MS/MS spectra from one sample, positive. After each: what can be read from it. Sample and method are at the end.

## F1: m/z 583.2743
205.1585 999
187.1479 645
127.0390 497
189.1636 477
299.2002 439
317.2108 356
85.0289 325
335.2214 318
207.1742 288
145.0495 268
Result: Ion C29H43O12+, likely [M+H]+ of C29H42O12; structure open. RT 279 s.
Assigned peaks: 85.0289 C4H5O2+ | 187.1479 C14H19+ | 189.1636 C14H21+ | 205.1585 C14H21O+ | 207.1742 C14H23O+ | 299.2002 C20H27O2+ | 317.2108 C20H29O3+ | 335.2214 C20H31O4+

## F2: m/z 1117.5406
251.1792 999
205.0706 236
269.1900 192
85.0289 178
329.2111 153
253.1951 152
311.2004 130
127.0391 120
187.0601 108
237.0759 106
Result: The ion is C54H85O24+. RT 318 s.
Assigned peaks: 85.0289 C4H5O2+ | 187.0601 C8H11O5+ | 205.0706 C8H13O6+ | 237.0759 C12H13O5+ | 253.1951 C19H25+ | 311.2004 C21H27O2+ | 329.2111 C21H29O3+

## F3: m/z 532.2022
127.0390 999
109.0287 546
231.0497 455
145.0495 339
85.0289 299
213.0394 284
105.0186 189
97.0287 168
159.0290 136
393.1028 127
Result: Ion C23H34NO13+, likely [M+NH4]+ of C23H30O13; structure open. RT 324 s.
Assigned peaks: 85.0289 C4H5O2+ | 97.0287 C5H5O2+ | 105.0186 C3H5O4+ | 109.0287 C6H5O2+ | 159.0290 C6H7O5+ | 213.0394 C9H9O6+ | 231.0497 C9H11O7+ | 393.1028 C15H21O12+

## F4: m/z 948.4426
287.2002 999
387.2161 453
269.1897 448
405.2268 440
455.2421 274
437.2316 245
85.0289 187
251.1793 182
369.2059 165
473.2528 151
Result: Ion C44H70NO21+, likely [M+NH4]+ of C44H66O21; structure open. RT 281 s.
Assigned peaks: 85.0289 C4H5O2+ | 369.2059 C23H29O4+ | 387.2161 C23H31O5+ | 405.2268 C23H33O6+ | 437.2316 C27H33O5+ | 455.2421 C27H35O6+ | 473.2528 C27H37O7+

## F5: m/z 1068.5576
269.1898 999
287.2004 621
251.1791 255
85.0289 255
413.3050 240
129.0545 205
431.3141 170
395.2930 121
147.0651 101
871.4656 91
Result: Ion C50H86NO23+, likely [M+NH4]+ of C50H82O23; structure open. RT 273 s.
Structure candidates for C50H82O23 [M+NH4]+, most likely first: CC(CCC1(O)OC2CC3C4CC=C5CC(OC6OCC(OC7OC(CO)C(O)C(O)C7O)C(O)C6OC6OC(C)C(O)C(O)C6O)CCC5(C)C4CCC3(C)C2(O)C1C)COC1OC(CO)C(O)C(O)C1O (0.05) | CC(CCC1(O)OC2CC3C4CC=C5CC(O)CC(OC6OC(CO)C(O)C(OC7OCC(O)C(O)C7O)C6OC6OC(C)C(O)C(O)C6O)C5(C)C4CCC3(C)C2C1C)COC1OC(CO)C(O)C(O)C1O (0.05) | CC(CCC1(O)OC2CC3C4CC=C5CC(OC6OC(CO)C(OC7OCC(O)C(O)C7O)C(O)C6OC6OC(C)C(O)C(O)C6O)CC(O)C5(C)C4CCC3(C)C2C1C)COC1OC(CO)C(O)C(O)C1O (in silico) (0.04) | Parisyunnanoside A, CC(CCC1(O)OC2CC3C4CC=C5CC(OC6OC(CO)C(OC7OC(CO)C(O)C7O)C(O)C6OC6OC(C)C(O)C(O)C6O)CCC5(C)C4CCC3(C)C2(O)C1C)COC1OC(CO)C(O)C(O)C1O (0.04) | none of these (0.82)
Assigned peaks: 85.0289 C4H5O2+ | 147.0651 C6H11O4+ | 413.3050 C27H41O3+

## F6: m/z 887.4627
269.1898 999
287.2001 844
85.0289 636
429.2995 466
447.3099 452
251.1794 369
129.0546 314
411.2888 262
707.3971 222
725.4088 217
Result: Ion C44H71O18+, likely [M+H]+ of C44H70O18; structure open. RT 296 s.
Assigned peaks: 85.0289 C4H5O2+ | 411.2888 C27H39O3+ | 429.2995 C27H41O4+ | 447.3099 C27H43O5+ | 725.4088 C38H61O13+

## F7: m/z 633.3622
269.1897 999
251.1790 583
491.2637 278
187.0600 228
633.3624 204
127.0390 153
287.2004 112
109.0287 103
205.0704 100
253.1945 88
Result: Ion C35H53O10+, likely [M+H]+ of C35H52O10; structure open. RT 297 s.
Assigned peaks: 109.0287 C6H5O2+ | 187.0600 C8H11O5+ | 205.0704 C8H13O6+ | 253.1945 C19H25+ | 491.2637 C27H39O8+ | 633.3624 C35H53O10+ (precursor)

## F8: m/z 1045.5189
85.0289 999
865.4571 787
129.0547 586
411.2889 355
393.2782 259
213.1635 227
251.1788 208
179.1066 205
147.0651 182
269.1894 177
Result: The ion is C51H81O22+. RT 275 s.
Assigned peaks: 85.0289 C4H5O2+ | 147.0651 C6H11O4+ | 179.1066 C11H15O2+ | 213.1635 C16H21+ | 393.2782 C27H37O2+ | 411.2889 C27H39O3+ | 865.4571 C45H69O16+

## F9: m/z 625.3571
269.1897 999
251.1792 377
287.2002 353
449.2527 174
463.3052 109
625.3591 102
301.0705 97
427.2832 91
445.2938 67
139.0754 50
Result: Ion C33H53O11+, likely [M+H]+ of C33H52O11; structure open. RT 273 s.
Assigned peaks: 139.0754 C8H11O2+ | 301.0705 C16H13O6+ | 427.2832 C27H39O4+ | 445.2938 C27H41O5+ | 449.2527 C25H37O7+ | 463.3052 C27H43O6+ | 625.3591 C33H53O11+ (precursor)

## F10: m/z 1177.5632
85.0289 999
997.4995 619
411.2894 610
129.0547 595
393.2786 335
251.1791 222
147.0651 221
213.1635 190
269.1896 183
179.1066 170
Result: The ion is C56H89O26+. RT 274 s.
Assigned peaks: 85.0289 C4H5O2+ | 147.0651 C6H11O4+ | 179.1066 C11H15O2+ | 213.1635 C16H21+ | 393.2786 C27H37O2+ | 411.2894 C27H39O3+ | 997.4995 C50H77O20+

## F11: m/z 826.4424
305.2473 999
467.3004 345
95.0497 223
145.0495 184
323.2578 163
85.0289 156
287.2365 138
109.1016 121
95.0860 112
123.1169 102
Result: Ion C38H68NO18+, likely [M+NH4]+ of C38H64O18; structure open. RT 319 s.
Assigned peaks: 85.0289 C4H5O2+ | 95.0497 C6H7O+ | 95.0860 C7H11+ | 109.1016 C8H13+ | 123.1169 C9H15+ | 287.2365 C20H31O+ | 305.2473 C20H33O2+ | 323.2578 C20H35O3+ | 467.3004 C26H43O7+

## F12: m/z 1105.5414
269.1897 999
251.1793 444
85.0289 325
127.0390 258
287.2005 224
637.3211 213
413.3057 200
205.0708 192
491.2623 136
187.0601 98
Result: The ion is C53H85O24+. RT 274 s.
Assigned peaks: 85.0289 C4H5O2+ | 187.0601 C8H11O5+ | 205.0708 C8H13O6+ | 413.3057 C27H41O3+ | 637.3211 C33H49O12+

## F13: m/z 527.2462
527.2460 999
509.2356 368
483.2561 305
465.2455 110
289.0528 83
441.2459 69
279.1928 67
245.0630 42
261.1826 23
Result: Ion C24H40NaO11+, likely [M+Na]+ of C24H40O11; structure open. RT 323 s.
Assigned peaks: 245.0630 C8H14NaO7+ | 261.1826 C15H26NaO2+ | 279.1928 C15H28NaO3+ | 289.0528 C9H14NaO9+ | 441.2459 C21H38NaO8+ loss of C3H2O3 | 465.2455 C23H38NaO8+ loss of CH2O3 | 483.2561 C23H40NaO9+ loss of CO2 | 509.2356 C24H38NaO10+ loss of H2O | 527.2460 C24H40NaO11+ (precursor)

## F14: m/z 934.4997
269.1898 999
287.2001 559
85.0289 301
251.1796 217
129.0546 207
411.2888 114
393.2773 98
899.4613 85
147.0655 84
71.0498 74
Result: Ion C45H76NO19+, likely [M+NH4]+ of C45H72O19; structure open. RT 269 s.
Assigned peaks: 71.0498 C4H7O+ | 85.0289 C4H5O2+ | 147.0655 C6H11O4+ | 411.2888 C27H39O3+ | 899.4613 C45H71O18+ loss of H2O + NH3

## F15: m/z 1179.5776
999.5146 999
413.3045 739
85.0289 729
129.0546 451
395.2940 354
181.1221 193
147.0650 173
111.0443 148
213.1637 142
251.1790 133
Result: Ion C56H91O26+, likely [M+H]+ of C56H90O26; structure open. RT 276 s.
Assigned peaks: 85.0289 C4H5O2+ | 111.0443 C6H7O2+ | 147.0650 C6H11O4+ | 181.1221 C11H17O2+ | 213.1637 C16H21+ | 395.2940 C27H39O2+ | 413.3045 C27H41O3+ | 999.5146 C50H79O20+

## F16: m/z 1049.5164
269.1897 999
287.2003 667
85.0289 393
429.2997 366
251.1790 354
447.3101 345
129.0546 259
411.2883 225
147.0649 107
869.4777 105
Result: The ion is C50H81O23+. RT 283 s.
Assigned peaks: 85.0289 C4H5O2+ | 147.0649 C6H11O4+ | 411.2883 C27H39O3+ | 429.2997 C27H41O4+ | 447.3101 C27H43O5+

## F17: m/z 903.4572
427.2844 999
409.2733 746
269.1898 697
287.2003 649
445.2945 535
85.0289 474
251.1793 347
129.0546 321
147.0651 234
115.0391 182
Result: Ion C44H71O19+, likely [M+H]+ of C44H70O19; structure open. Likely class: Steroids and steroid derivatives. RT 325 s.
Assigned peaks: 85.0289 C4H5O2+ | 115.0391 C5H7O3+ | 147.0651 C6H11O4+ | 409.2733 C27H37O3+ | 427.2844 C27H39O4+ | 445.2945 C27H41O5+

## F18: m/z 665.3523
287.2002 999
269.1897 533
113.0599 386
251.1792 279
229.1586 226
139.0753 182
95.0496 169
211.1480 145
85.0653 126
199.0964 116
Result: The ion is C35H53O12+. RT 321 s.
Assigned peaks: 85.0653 C5H9O+ | 95.0496 C6H7O+ | 113.0599 C6H9O2+ | 139.0753 C8H11O2+ | 199.0964 C10H15O4+ | 211.1480 C16H19+ | 229.1586 C16H21O+

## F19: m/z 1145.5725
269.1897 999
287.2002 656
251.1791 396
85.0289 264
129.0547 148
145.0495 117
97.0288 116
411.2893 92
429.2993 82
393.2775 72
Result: The ion is C56H89O24+. RT 304 s.
Assigned peaks: 85.0289 C4H5O2+ | 97.0288 C5H5O2+ | 411.2893 C27H39O3+ | 429.2993 C27H41O4+

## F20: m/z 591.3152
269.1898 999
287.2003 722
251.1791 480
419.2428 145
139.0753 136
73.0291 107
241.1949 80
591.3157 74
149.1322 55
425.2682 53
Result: The ion is C32H47O10+. RT 321 s.
Assigned peaks: 73.0291 C3H5O2+ | 139.0753 C8H11O2+ | 149.1322 C11H17+ | 241.1949 C18H25+ | 419.2428 C24H35O6+ | 425.2682 C27H37O4+ | 591.3157 C32H47O10+ (precursor)

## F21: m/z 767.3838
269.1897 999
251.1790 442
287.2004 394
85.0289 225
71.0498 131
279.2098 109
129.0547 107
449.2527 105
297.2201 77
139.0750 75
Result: The ion is C39H59O15+. RT 310 s.
Assigned peaks: 71.0498 C4H7O+ | 85.0289 C4H5O2+ | 139.0750 C8H11O2+ | 279.2098 C21H27+ | 449.2527 C25H37O7+

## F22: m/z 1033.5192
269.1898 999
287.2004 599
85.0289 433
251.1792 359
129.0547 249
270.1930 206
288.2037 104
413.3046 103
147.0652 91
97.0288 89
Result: The ion is C50H81O22+. RT 270 s.
Assigned peaks: 85.0289 C4H5O2+ | 97.0288 C5H5O2+ | 147.0652 C6H11O4+ | 413.3046 C27H41O3+

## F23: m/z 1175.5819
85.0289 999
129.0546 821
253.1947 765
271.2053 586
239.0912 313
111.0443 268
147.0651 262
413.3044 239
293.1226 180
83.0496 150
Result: The ion is C57H91O25+. RT 300 s.
Assigned peaks: 83.0496 C5H7O+ | 85.0289 C4H5O2+ | 111.0443 C6H7O2+ | 147.0651 C6H11O4+ | 239.0912 C12H15O5+ | 253.1947 C19H25+ | 271.2053 C19H27O+ | 293.1226 C12H21O8+ | 413.3044 C27H41O3+

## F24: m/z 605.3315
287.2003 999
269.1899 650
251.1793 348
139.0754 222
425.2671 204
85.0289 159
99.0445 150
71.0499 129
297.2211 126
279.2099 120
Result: The ion is C33H49O10+. RT 284 s.
Assigned peaks: 71.0499 C4H7O+ | 85.0289 C4H5O2+ | 99.0445 C5H7O2+ | 139.0754 C8H11O2+ | 279.2099 C21H27+ | 297.2211 C21H29O+

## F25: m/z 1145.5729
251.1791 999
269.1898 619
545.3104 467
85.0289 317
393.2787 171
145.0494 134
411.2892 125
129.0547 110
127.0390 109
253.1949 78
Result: The ion is C56H89O24+. RT 277 s.
Assigned peaks: 85.0289 C4H5O2+ | 253.1949 C19H25+ | 393.2787 C27H37O2+ | 411.2892 C27H39O3+

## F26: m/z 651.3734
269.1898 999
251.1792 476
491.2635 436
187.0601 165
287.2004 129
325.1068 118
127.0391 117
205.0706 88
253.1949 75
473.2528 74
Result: The ion is C35H55O11+. Likely class: Steroids and steroid derivatives. RT 320 s.
Assigned peaks: 187.0601 C8H11O5+ | 205.0706 C8H13O6+ | 253.1949 C19H25+ | 325.1068 C19H17O5+ | 473.2528 C27H37O7+ | 491.2635 C27H39O8+

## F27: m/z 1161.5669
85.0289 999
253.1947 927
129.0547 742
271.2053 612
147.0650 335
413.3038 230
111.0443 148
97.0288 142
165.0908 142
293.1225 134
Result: The ion is C56H89O25+. RT 298 s.
Assigned peaks: 85.0289 C4H5O2+ | 97.0288 C5H5O2+ | 111.0443 C6H7O2+ | 147.0650 C6H11O4+ | 165.0908 C10H13O2+ | 253.1947 C19H25+ | 271.2053 C19H27O+ | 293.1225 C12H21O8+ | 413.3038 C27H41O3+

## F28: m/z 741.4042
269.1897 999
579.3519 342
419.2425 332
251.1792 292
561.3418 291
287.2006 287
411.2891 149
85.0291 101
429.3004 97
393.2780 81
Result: Ion C38H61O14+, likely [M+H]+ of C38H60O14; structure open. RT 305 s.
Assigned peaks: 85.0291 C4H5O2+ | 393.2780 C27H37O2+ | 411.2891 C27H39O3+ | 419.2425 C24H35O6+ | 429.3004 C27H41O4+ | 561.3418 C32H49O8+ | 579.3519 C32H51O9+

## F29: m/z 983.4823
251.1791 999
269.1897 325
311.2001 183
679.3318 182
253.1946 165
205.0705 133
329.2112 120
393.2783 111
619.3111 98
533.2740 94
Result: The ion is C49H75O20+. Likely class: Steroids and steroid derivatives. RT 317 s.
Assigned peaks: 205.0705 C8H13O6+ | 253.1946 C19H25+ | 311.2001 C21H27O2+ | 329.2112 C21H29O3+ | 393.2783 C27H37O2+ | 619.3111 C33H47O11+ | 679.3318 C35H51O13+

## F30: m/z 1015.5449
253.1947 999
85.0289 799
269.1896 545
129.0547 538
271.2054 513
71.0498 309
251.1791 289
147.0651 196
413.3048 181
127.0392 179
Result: The ion is C51H83O20+. Likely class: Steroids and steroid derivatives. RT 297 s.
Assigned peaks: 71.0498 C4H7O+ | 85.0289 C4H5O2+ | 147.0651 C6H11O4+ | 253.1947 C19H25+ | 271.2054 C19H27O+ | 413.3048 C27H41O3+

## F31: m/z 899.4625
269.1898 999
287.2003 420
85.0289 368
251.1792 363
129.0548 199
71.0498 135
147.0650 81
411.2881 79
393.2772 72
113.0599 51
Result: The ion is C45H71O18+. Likely class: Steroids and steroid derivatives. RT 270 s.
Assigned peaks: 71.0498 C4H7O+ | 85.0289 C4H5O2+ | 113.0599 C6H9O2+ | 147.0650 C6H11O4+ | 411.2881 C27H39O3+

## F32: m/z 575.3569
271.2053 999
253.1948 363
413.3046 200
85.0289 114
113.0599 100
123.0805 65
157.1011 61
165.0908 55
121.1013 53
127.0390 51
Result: The ion is C33H51O8+. RT 299 s.
Assigned peaks: 85.0289 C4H5O2+ | 113.0599 C6H9O2+ | 121.1013 C9H13+ | 123.0805 C8H11O+ | 157.1011 C12H13+ | 165.0908 C10H13O2+ | 253.1948 C19H25+ | 271.2053 C19H27O+ | 413.3046 C27H41O3+

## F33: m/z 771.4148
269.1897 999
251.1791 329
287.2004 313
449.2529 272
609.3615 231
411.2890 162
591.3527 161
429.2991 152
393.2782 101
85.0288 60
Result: Ion C39H63O15+, likely [M+H]+ of C39H62O15; structure open. Likely class: Steroids and steroid derivatives. RT 303 s.
Structure candidates for C39H62O15 [M+H]+, most likely first: CC1C2C(CC3C4CC=C5CC(OC6OC(CO)C(O)C(O)C6O)CC(O)C5(C)C4CCC32C)OC12CCC(C)(COC1OC(CO)C(O)C(O)C1O)O2 (0.14) | none of these (0.86)
Assigned peaks: 85.0288 C4H5O2+ | 393.2782 C27H37O2+ | 411.2890 C27H39O3+ | 429.2991 C27H41O4+ | 449.2529 C25H37O7+ | 591.3527 C33H51O9+ | 609.3615 C33H53O10+

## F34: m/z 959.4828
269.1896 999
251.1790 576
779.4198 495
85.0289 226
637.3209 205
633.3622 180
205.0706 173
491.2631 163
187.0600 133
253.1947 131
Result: Ion C47H75O20+, likely [M+H]+ of C47H74O20; structure open. RT 297 s.
Assigned peaks: 85.0289 C4H5O2+ | 187.0600 C8H11O5+ | 205.0706 C8H13O6+ | 253.1947 C19H25+ | 491.2631 C27H39O8+ | 633.3622 C35H53O10+ | 637.3209 C33H49O12+ | 779.4198 C41H63O14+

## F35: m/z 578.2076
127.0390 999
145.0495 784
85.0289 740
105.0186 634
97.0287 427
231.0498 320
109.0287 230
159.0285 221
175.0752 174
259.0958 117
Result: Ion C24H36NO15+, likely [M+NH4]+ of C24H32O15; structure open. RT 266 s.
Assigned peaks: 85.0289 C4H5O2+ | 97.0287 C5H5O2+ | 105.0186 C3H5O4+ | 109.0287 C6H5O2+ | 159.0285 C6H7O5+ | 175.0752 C11H11O2+ | 231.0498 C9H11O7+ | 259.0958 C15H15O4+

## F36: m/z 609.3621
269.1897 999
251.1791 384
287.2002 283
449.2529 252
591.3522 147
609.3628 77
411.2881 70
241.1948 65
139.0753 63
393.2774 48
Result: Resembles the [M+H]+ spectrum of (1beta,3beta,9xi,11alpha,14xi)-1,3,11-Trihydroxyfurosta-5,20(22),25-trien-27-yl beta-D-glucopyranoside (C=C(CCC1=C(C)C2C(CC3C4CC=C5CC(O)CC(O)C5(C)C4C(O)CC32C)O1)COC1OC(CO)C(O)C(O)C1O, m/z 607.3477); the precursor differs by +H2. Ion C33H53O10+, neutral C33H52O10. The scaffold is a hypothesis. RT 307 s.
Assigned peaks: 139.0753 C8H11O2+ | 241.1948 C18H25+ | 411.2881 C27H39O3+ | 609.3628 C33H53O10+ (precursor)

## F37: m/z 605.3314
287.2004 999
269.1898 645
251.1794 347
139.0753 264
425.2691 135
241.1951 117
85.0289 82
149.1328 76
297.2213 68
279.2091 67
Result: The ion is C33H49O10+. Likely class: Steroids and steroid derivatives. RT 262 s.
Assigned peaks: 85.0289 C4H5O2+ | 139.0753 C8H11O2+ | 149.1328 C11H17+ | 241.1951 C18H25+ | 297.2213 C21H29O+ | 425.2691 C27H37O4+

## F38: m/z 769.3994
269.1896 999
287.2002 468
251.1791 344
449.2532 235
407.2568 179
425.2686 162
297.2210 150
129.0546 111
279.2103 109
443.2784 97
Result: The ion is C39H61O15+. RT 309 s.
Assigned peaks: 279.2103 C21H27+ | 297.2210 C21H29O+ | 407.2568 C27H35O3+ | 425.2686 C27H37O4+ | 443.2784 C27H39O5+ | 449.2532 C25H37O7+

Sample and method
Source: Arisaema triphyllum
Mass spectrometer: Orbitrap Fusion
Material: flower
Setting: botanical garden, adult live plants
Study: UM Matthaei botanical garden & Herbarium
Tags: Plant peptides
MassIVE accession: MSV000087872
